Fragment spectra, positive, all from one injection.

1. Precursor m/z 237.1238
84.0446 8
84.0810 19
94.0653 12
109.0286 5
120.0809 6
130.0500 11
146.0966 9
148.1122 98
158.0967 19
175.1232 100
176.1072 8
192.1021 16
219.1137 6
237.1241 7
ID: The ion is C12H17N2O3+. RT = 39 s

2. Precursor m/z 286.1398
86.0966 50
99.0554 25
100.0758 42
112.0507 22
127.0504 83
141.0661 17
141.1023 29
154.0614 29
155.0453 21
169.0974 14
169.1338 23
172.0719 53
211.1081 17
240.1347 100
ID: The ion is C12H20N3O5+. Class: Carboxylic acids and derivatives. RT = 39 s

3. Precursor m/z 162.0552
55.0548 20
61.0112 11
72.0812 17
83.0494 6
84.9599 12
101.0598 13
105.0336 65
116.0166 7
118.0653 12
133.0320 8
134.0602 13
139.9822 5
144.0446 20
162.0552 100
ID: The ion is C9H8NO2+. RT = 41 s.
Possible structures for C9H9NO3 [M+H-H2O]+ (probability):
- 0.11 Hippuric acid, O=C(O)CNC(=O)c1ccccc1
- 0.89 none of these

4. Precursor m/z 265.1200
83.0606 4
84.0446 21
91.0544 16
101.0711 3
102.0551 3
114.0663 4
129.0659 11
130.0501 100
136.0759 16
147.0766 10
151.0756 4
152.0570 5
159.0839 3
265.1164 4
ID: C13H16N2O4, seen as [M+H]+; assigned to Phenylacetylglutamine, NC(=O)CCC(NC(=O)Cc1ccccc1)C(=O)O. Class: Carboxylic acids and derivatives. RT = 43 s.
Possible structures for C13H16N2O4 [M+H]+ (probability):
- 0.95 Phenylacetylglutamine, NC(=O)CCC(NC(=O)Cc1ccccc1)C(=O)O
- 0.05 none of these

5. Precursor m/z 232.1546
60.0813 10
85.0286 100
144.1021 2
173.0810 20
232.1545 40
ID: Lipid: CAR 4:0 (C11H21NO4, [M+H]+). The spectrum gives chain length, not branching or attachment site. RT = 45 s

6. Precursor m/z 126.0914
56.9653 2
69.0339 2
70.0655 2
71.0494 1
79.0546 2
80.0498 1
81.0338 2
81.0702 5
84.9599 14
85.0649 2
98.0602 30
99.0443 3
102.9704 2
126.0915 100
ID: The ion is C7H12NO+. Possibly formed in the source. RT = 46 s

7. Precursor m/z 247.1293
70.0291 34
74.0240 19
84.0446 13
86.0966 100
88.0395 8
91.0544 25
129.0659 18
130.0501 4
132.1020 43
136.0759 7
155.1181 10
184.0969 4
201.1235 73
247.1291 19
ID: C10H19N2O5+; most likely C10H18N2O5 as [M+H]+. No structure assigned. RT = 46 s.
Possible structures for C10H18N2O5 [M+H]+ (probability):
- 0.43 beta-Aspartylleucine, CC(C)CC(NC(=O)CC(N)C(=O)O)C(=O)O
- 0.03 Asp-Ile, CCC(C)C(NC(=O)C(N)CC(=O)O)C(=O)O
- 0.54 none of these

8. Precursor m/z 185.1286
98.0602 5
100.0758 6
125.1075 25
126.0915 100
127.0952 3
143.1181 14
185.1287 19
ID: The ion is C9H17N2O2+. Class: Pyrrolidines. RT = 47 s

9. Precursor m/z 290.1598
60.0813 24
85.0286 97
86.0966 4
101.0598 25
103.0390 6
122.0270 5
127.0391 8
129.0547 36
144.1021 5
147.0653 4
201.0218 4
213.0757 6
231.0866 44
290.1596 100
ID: Fragments are those of a acylcarnitine. Mass fits CAR 6:1;O2, C13H23NO6, as [M+H]+. The places of the oxygens and of any double bond are not determined. RT = 47 s

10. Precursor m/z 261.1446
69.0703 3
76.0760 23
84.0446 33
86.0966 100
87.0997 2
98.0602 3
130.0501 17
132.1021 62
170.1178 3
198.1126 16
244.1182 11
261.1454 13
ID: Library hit: gamma-Glutamylleucine; C11H20N2O5; [M+H]+; CC(C)CC(NC(=O)CCC(N)C(=O)O)C(=O)O. Stereochemistry is not determined. RT = 48 s

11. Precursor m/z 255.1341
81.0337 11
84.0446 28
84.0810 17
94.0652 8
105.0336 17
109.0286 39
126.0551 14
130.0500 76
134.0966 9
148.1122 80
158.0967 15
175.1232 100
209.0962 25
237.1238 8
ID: C12H19N2O4+; most likely C12H18N2O4 as [M+H]+. No structure assigned. RT = 48 s.
Possible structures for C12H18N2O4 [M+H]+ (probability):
- 0.20 pyrraline, NC(CCCCn1c(C=O)ccc1CO)C(=O)O
- 0.03 CCC=CC=CC(=O)NC(CCC(N)=O)C(=O)O (in silico)
- 0.77 none of these

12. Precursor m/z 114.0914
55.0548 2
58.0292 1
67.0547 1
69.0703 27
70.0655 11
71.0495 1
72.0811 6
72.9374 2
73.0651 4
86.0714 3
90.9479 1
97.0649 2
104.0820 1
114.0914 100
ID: The ion is C6H12NO+. RT = 50 s

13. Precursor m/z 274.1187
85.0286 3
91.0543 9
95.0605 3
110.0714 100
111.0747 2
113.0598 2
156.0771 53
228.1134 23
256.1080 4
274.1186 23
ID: C14H15N3O3, [M+H]+, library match (level 2). SMILES O=C(Cc1ccccc1)NC(Cc1cnc[nH]1)C(=O)O. RT = 55 s

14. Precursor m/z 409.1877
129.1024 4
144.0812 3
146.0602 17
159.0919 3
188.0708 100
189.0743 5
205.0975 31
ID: The ion is C22H25N4O4+. Class: Indoles and derivatives. RT = 56 s.
Possible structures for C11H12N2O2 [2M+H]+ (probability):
- 0.30 Tryptophan, NC(Cc1c[nH]c2ccccc12)C(=O)O
- 0.70 none of these

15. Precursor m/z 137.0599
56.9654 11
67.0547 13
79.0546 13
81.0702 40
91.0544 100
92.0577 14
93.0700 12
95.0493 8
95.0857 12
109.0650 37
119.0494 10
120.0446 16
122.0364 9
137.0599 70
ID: The ion is C8H9O2+. Possibly formed in the source. RT = 57 s

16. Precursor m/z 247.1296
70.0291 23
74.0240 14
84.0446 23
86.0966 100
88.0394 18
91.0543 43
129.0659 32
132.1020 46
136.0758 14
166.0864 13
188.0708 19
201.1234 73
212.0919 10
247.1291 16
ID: C10H19N2O5+; most likely C10H18N2O5 as [M+H]+. No structure assigned. RT = 58 s.
Possible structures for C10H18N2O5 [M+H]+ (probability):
- 0.07 Asp-Ile, CCC(C)C(NC(=O)C(N)CC(=O)O)C(=O)O
- 0.03 beta-Asp-Ile, CCC(C)C(NC(=O)CC(N)C(=O)O)C(=O)O
- 0.03 beta-Aspartylleucine, CC(C)CC(NC(=O)CC(N)C(=O)O)C(=O)O
- 0.87 none of these

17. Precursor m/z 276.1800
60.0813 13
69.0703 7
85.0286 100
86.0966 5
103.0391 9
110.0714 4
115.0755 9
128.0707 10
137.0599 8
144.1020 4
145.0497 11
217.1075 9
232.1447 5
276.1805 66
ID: acylcarnitine; CAR 6:0;O; C13H25NO5; [M+H]+. The places of the oxygens and of any double bond are not determined. RT = 59 s

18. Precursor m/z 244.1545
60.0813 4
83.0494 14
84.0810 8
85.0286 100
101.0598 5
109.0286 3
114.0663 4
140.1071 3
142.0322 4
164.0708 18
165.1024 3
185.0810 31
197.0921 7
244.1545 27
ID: acylcarnitine; CAR 5:1; C12H21NO4; [M+H]+. The chain is known only by its carbons and double bonds. RT = 59 s

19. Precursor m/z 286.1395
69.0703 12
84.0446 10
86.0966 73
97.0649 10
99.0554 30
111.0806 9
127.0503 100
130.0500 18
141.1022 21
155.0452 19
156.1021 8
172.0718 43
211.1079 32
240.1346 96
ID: The ion is C12H20N3O5+. RT = 61 s

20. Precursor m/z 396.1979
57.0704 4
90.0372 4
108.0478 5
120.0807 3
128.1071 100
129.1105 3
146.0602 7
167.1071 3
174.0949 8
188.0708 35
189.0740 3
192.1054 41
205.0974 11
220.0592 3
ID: Not annotated. RT = 61 s

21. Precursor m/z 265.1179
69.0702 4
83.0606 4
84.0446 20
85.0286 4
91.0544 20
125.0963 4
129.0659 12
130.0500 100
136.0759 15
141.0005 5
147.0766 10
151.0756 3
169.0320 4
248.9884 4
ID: Level 3: C13H16N2O4 | [M+H]+ | Phenylacetylglutamine or isomer | O=C(N)CCC(NC(=O)Cc1ccccc1)C(=O)O. RT = 63 s

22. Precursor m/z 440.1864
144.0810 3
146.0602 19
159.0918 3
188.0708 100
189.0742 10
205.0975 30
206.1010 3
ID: No annotation. RT = 64 s

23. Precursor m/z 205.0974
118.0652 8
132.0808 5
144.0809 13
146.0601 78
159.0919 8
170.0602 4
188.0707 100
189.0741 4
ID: C11H12N2O2, seen as [M+H]+. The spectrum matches Tryptophan, NC(Cc1c[nH]c2ccccc12)C(=O)O (MSI level 2). Ambiguous: O=C(O)CNCc1c[nH]c2ccccc12 fits too. Class: Organoheterocyclic compounds > Indoles and derivatives. Possibly an in-source product of scan 22. RT = 64 s

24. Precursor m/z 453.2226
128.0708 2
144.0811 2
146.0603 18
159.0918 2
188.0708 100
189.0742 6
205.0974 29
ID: No annotation. RT = 64 s

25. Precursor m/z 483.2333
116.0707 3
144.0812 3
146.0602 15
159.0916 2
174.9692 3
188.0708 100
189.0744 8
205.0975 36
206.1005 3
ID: Unknown. RT = 67 s

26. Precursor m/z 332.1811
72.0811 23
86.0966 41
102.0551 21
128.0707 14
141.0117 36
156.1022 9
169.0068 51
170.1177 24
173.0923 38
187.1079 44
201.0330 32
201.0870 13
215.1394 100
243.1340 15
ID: C14H26N3O6+; most likely C14H25N3O6 as [M+H]+. No structure assigned. RT = 68 s

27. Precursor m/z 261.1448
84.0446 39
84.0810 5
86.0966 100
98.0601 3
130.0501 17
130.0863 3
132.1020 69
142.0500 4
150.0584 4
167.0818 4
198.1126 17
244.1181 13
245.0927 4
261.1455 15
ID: [M+H]+ of gamma-Glutamylleucine (C11H20N2O5); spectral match. CC(C)CC(NC(=O)CCC(N)C(=O)O)C(=O)O Regioisomers cannot be ruled out by MS2. RT = 71 s

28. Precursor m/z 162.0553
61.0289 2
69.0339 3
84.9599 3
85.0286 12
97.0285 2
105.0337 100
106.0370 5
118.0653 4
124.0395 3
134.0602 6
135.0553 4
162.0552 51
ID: The ion is C9H8NO2+. RT = 71 s

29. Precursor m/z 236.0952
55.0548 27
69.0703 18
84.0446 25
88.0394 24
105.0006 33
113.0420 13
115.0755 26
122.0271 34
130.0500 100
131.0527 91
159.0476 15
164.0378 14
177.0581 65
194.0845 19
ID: C9H18NO4S+; most likely C9H17NO4S as [M+H]+. No structure assigned. Class: Carboxylic acids and derivatives. RT = 71 s.
Possible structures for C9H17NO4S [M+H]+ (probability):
- 0.12 2-acetamido-3-(4-hydroxybutan-2-ylsulfanyl)propanoic acid, CC(=O)NC(CSC(C)CCO)C(=O)O
- 0.05 CC(=O)NC(CSCC(C)CO)C(=O)O
- 0.83 none of these

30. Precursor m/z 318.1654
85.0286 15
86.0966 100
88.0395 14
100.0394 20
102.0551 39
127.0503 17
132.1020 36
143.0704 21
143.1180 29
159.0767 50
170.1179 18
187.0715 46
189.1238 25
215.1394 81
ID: C13H24N3O6+; most likely C13H23N3O6 as [M+H]+. No structure assigned. RT = 72 s

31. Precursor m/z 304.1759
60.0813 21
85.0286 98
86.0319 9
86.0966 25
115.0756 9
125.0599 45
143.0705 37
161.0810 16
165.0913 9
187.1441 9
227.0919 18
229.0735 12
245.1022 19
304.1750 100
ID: CAR 7:1;O2, C14H25NO6, [M+H]+; acylcarnitine by its class-specific fragments. RT = 72 s

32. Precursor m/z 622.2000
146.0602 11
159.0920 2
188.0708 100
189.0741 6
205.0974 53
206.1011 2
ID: Unassigned. RT = 73 s

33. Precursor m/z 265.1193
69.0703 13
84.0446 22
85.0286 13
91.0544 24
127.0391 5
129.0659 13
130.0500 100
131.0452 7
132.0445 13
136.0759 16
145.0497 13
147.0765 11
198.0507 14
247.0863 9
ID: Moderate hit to Phenylacetylglutamine, NC(=O)CCC(NC(=O)Cc1ccccc1)C(=O)O; C13H16N2O4 as [M+H]+. The formula is firmer than the structure. Belongs to Carboxylic acids and derivatives. RT = 74 s

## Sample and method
Organism: Homo sapiens
Acquired on: Q Exactive
Method: C18 positive ESI, Q Exactive
Material: urine
Clinical group: healthy
Extract: methanol
Dataset: Amerindians UrbanizationGradient
Tags: feces, urine, skin, urban
